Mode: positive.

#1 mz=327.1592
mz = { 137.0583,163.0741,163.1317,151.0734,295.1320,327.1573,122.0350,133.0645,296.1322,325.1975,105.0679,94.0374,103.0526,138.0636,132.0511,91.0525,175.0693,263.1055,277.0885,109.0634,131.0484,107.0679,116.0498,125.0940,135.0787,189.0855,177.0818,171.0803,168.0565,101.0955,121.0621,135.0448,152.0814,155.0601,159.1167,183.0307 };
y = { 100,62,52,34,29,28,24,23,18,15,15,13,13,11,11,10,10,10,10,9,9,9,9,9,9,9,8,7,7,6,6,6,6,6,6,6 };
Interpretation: The ion is C20H23O4+. Confidence 1.00. Observed at 2.9 min.
Peaks: 91.0525 C7H7+ | 101.0955 C6H13O+ | 103.0526 C8H7+ | 105.0679 C8H9+ | 107.0679 C4H11O3+ | 109.0634 C7H9O+ | 125.0940 C8H13O+ | 131.0484 C9H7O+ | 133.0645 C9H9O+ | 135.0448 C8H7O2+ | 135.0787 C9H11O+ | 137.0583 C8H9O2+ | 151.0734 C9H11O2+ | 159.1167 C12H15+ | 163.0741 C10H11O2+ | 171.0803 C12H11O+ | 263.1055 C18H15O2+ | 295.1320 C19H19O3+ | 327.1573 C20H23O4+ precursor
Candidates for C20H26O6 [M+H-2H2O]+, with the chance of each: Secoisolariciresinol, COc1cc(CC(CO)C(CO)Cc2ccc(O)c(OC)c2)ccc1O: 0.30 | something else: 0.70

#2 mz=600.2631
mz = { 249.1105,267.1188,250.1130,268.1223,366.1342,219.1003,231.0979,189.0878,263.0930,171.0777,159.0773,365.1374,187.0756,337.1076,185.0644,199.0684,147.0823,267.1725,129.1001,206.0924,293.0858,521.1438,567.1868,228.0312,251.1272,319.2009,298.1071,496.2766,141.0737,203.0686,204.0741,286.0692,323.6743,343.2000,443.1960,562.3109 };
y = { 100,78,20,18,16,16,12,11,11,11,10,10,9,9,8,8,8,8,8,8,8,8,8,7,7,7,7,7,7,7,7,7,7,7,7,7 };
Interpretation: Ion C28H42NO13+, likely [M+NH4]+ of C28H38O13; structure open. Confidence 0.95. Observed at 2.6 min.
Peaks: 171.0777 C12H11O+ | 185.0644 C5H13O7+ | 187.0756 C12H11O2+ | 189.0878 C12H13O2+ | 203.0686 C12H11O3+ | 219.1003 C13H15O3+ | 228.0312 C5H10NO9+ | 231.0979 C14H15O3+ | 249.1105 C14H17O4+ | 251.1272 C14H19O4+ | 267.1188 C14H19O5+ | 267.1725 C19H23O+ | 286.0692 C15H12NO5+ | 293.0858 C11H17O9+ | 298.1071 C17H16NO4+ | 319.2009 C23H27O+ | 337.1076 C13H21O10+ | 343.2000 C25H27O+ | 366.1342 C14H24NO10+
Candidates for C28H38O13 [M+NH4]+, with the chance of each: Lyoniresinol 9-glucoside, COc1cc(C2c3c(cc(OC)c(O)c3OC)CC(COC3OC(CO)C(O)C(O)C3O)C2CO)cc(OC)c1O: 0.14 | Lyoniresinol 9'-glucoside, COc1cc(C2c3c(cc(OC)c(O)c3OC)CC(CO)C2COC2OC(CO)C(O)C(O)C2O)cc(OC)c1O: 0.14 | COc1cc(C2c3c(cc(OC)c(OC)c3O)CC(COC3OC(CO)C(O)C(O)C3O)C2CO)cc(O)c1OC: 0.09 | COc1cc(C2c3c(cc(OC)c(OC)c3O)CC(CO)C2COC2OC(CO)C(O)C(O)C2O)cc(OC)c1O: 0.04 | COc1cc(C2c3c(cc(OC)c(OC4OC(CO)C(O)C(O)C4O)c3OC)CC(CO)C2CO)cc(OC)c1O: 0.04 | something else: 0.55

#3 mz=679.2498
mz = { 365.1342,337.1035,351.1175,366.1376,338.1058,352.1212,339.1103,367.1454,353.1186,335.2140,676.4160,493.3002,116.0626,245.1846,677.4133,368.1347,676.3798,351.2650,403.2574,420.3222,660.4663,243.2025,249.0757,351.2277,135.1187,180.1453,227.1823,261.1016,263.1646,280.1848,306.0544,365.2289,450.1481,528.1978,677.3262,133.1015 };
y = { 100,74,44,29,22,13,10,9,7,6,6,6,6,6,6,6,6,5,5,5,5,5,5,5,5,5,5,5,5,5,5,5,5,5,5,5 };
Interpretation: Ion C38H40NaO10+, likely [2M+Na]+ of C19H20O5; structure open. Another ion of the same compound would help confirm this. Confidence 0.90. Observed at 5.7 min.
Peaks: 133.1015 C10H13+ | 245.1846 C15H26NaO+ | 249.0757 C13H13O5+ | 263.1646 C16H23O3+

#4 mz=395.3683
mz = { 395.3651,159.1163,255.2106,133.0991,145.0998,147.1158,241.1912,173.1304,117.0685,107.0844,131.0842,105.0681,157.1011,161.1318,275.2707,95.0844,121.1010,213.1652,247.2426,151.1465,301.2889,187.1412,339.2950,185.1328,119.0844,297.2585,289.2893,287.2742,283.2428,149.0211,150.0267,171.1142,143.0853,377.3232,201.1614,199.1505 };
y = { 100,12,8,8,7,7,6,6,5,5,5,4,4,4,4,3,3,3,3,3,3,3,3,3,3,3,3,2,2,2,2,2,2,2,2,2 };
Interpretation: The ion is C29H47+. Confidence 0.93. Observed at 8.5 min.
Peaks: 95.0844 C7H11+ | 105.0681 C8H9+ | 107.0844 C8H11+ | 117.0685 C9H9+ | 119.0844 C9H11+ | 121.1010 C9H13+ | 131.0842 C10H11+ | 133.0991 C10H13+ | 143.0853 C11H11+ | 145.0998 C11H13+ | 147.1158 C11H15+ | 151.1465 C11H19+ | 157.1011 C12H13+ | 159.1163 C12H15+ | 161.1318 C12H17+ | 171.1142 C13H15+ | 173.1304 C13H17+ | 185.1328 C14H17+ | 201.1614 C15H21+ | 241.1912 C18H25+ | 247.2426 C18H31+ | 255.2106 C19H27+ | 275.2707 C20H35+ | 283.2428 C21H31+ | 287.2742 C21H35+ | 289.2893 C21H37+ | 297.2585 C22H33+ | 301.2889 C22H37+ | 395.3651 C29H47+ precursor

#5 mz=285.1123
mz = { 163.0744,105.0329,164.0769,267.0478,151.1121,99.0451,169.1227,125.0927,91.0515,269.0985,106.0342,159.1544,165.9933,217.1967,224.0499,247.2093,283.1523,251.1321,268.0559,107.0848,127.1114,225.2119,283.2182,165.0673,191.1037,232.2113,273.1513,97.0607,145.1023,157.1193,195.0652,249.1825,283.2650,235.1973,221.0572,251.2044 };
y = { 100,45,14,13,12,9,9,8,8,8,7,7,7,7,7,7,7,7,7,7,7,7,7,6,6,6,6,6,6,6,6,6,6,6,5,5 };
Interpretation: Ion C17H17O4+, likely [M+H]+ of C17H16O4; structure open. Confidence 0.97. Observed at 5.8 min.
Peaks: 99.0451 C5H7O2+ | 105.0329 C7H5O+ | 107.0848 C8H11+ | 163.0744 C10H11O2+ | 165.0673 C13H9+ | 195.0652 C10H11O4+ | 221.0572 C15H9O2+
Candidates for C17H16O4 [M+H]+, with the chance of each: CC(COC(=O)c1ccccc1)OC(=O)c1ccccc1: 0.47 | 3-benzoyloxypropyl benzoate, O=C(OCCCOC(=O)c1ccccc1)c1ccccc1: 0.13 | something else: 0.40

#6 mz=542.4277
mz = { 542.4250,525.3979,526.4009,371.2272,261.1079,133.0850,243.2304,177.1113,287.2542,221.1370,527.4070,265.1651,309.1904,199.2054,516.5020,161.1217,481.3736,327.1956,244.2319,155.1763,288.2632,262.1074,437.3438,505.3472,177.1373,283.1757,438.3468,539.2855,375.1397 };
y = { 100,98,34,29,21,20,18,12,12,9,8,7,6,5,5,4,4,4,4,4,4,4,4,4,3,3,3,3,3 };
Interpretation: Ion C27H60NO9+, likely [M+NH4]+ of C27H56O9; structure open. Class: Organooxygen compounds. Confidence 0.95. Observed at 6.3 min.
Peaks: 133.0850 C6H13O3+ | 177.1113 C8H17O4+ | 199.2054 C13H27O+ | 221.1370 C10H21O5+ | 243.2304 C15H31O2+ | 265.1651 C12H25O6+ | 287.2542 C17H35O3+ | 327.1956 C14H31O8+ | 371.2272 C16H35O9+ | 481.3736 C25H53O8+ | 525.3979 C27H57O9+ | 542.4250 C27H60NO9+ precursor
Candidates for C27H56O9 [M+NH4]+, with the chance of each: CCCCCCCCCCCOCCOCCOCCOCCOCCOCCOCCOCCO: 0.44 | CC(C)CCCCCCCCOCCOCCOCCOCCOCCOCCOCCOCCO (in silico): 0.03 | something else: 0.53

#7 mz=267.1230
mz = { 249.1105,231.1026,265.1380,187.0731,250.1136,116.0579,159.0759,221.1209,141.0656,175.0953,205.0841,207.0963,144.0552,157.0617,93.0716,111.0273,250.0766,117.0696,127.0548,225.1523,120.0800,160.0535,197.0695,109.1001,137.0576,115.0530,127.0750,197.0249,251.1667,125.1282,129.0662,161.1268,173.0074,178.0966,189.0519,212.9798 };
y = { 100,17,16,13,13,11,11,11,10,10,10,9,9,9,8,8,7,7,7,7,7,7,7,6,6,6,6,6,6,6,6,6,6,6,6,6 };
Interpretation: The ion is C14H19O5+. Possibly formed in the source. Confidence 0.91. Observed at 2.5 min.
Peaks: 109.1001 C8H13+ | 111.0273 C2H7O5+ | 115.0530 C9H7+ | 117.0696 C9H9+ | 127.0548 C10H7+ | 127.0750 C7H11O2+ | 137.0576 C8H9O2+ | 175.0953 C8H15O4+ | 187.0731 C12H11O2+ | 189.0519 C11H9O3+ | 205.0841 C12H13O3+ | 231.1026 C14H15O3+ | 249.1105 C14H17O4+

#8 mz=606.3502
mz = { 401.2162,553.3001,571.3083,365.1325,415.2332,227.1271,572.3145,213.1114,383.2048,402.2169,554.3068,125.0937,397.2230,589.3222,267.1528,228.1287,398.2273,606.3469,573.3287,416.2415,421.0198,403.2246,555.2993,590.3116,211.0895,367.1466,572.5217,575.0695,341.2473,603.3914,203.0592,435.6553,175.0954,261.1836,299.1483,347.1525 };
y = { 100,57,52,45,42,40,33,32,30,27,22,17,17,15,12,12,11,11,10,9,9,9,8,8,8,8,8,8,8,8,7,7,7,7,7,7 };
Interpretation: The ion is C29H52NO12+. Confidence 0.98. Observed at 5.0 min.
Peaks: 125.0937 C8H13O+ | 175.0954 C8H15O4+ | 213.1114 C11H17O4+ | 227.1271 C12H19O4+ | 261.1836 C17H25O2+ | 299.1483 C15H23O6+ | 347.1525 C12H27O11+ | 383.2048 C20H31O7+ | 397.2230 C21H33O7+ | 401.2162 C20H33O8+ | 415.2332 C21H35O8+ | 553.3001 C29H45O10+ | 571.3083 C29H47O11+ | 589.3222 C29H49O12+ | 590.3116 C28H48NO12+ | 606.3469 C29H52NO12+ precursor

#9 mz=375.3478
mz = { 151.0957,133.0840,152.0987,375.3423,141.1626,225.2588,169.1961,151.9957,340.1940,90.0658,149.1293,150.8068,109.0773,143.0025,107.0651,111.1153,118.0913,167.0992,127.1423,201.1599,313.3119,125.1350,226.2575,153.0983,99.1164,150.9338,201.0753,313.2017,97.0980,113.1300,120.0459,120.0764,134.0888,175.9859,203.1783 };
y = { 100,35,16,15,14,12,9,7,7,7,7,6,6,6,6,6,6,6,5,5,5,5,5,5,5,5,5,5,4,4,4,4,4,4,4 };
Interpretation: Ion C22H47O4+, likely [M+H]+ of C22H46O4; structure open. Confidence 0.94. Observed at 8.1 min.
Peaks: 99.1164 C7H15+ | 111.1153 C8H15+ | 113.1300 C8H17+ | 141.1626 C10H21+ | 151.0957 C6H15O4+ | 169.1961 C12H25+ | 203.1783 C15H23+ | 225.2588 C16H33+ | 313.3119 C20H41O2+ | 375.3423 C22H47O4+ precursor
Candidates for C22H46O4 [M+H]+, with the chance of each: 2-[2-(2-hexadecoxyethoxy)ethoxy]ethanol, CCCCCCCCCCCCCCCCOCCOCCOCCO: 0.52 | 2-[2-[2-(2-hexyldecoxy)ethoxy]ethoxy]ethanol, CCCCCCCCC(CCCCCC)COCCOCCOCCO: 0.05 | something else: 0.43

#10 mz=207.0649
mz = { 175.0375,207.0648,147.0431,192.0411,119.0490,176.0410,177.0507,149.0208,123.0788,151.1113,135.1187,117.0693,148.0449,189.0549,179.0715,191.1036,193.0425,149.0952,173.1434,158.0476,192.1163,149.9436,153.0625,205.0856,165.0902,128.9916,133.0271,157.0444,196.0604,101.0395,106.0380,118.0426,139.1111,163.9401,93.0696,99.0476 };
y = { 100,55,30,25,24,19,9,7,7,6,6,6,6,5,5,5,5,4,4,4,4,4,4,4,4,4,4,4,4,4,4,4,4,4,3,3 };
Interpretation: The ion is C11H11O4+. Confidence 1.00. Observed at 2.6 min.
Peaks: 117.0693 C9H9+ | 119.0490 C8H7O+ | 123.0788 C8H11O+ | 147.0431 C9H7O2+ | 149.0208 C8H5O3+ | 175.0375 C10H7O3+ | 189.0549 C11H9O3+ | 207.0648 C11H11O4+ precursor
Candidates for C11H12O5 [M+H-H2O]+, with the chance of each: Sinapic acid, COc1cc(C=CC(=O)O)cc(OC)c1O: 0.30 | something else: 0.70

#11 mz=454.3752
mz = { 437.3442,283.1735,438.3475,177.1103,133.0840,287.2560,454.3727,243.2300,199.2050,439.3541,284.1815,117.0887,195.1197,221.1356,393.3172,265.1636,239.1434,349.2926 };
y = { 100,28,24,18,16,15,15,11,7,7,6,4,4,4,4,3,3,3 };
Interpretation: Ion C23H52NO7+, likely [M+NH4]+ of C23H48O7; structure open. Confidence 0.97. Observed at 6.3 min.
Peaks: 117.0887 C6H13O2+ | 133.0840 C6H13O3+ | 177.1103 C8H17O4+ | 195.1197 C8H19O5+ | 199.2050 C13H27O+ | 221.1356 C10H21O5+ | 243.2300 C15H31O2+ | 283.1735 C12H27O7+ | 437.3442 C23H49O7+ | 454.3727 C23H52NO7+ precursor
Candidates for C23H48O7 [M+NH4]+, with the chance of each: CCCCCCCCCCCOCCOCCOCCOCCOCCOCCO: 0.50 | something else: 0.50

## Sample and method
Source: Homo sapiens
MS platform: maXis
Preparation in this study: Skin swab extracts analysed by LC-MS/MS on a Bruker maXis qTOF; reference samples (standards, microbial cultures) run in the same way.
Run details: material: skin swab
Project: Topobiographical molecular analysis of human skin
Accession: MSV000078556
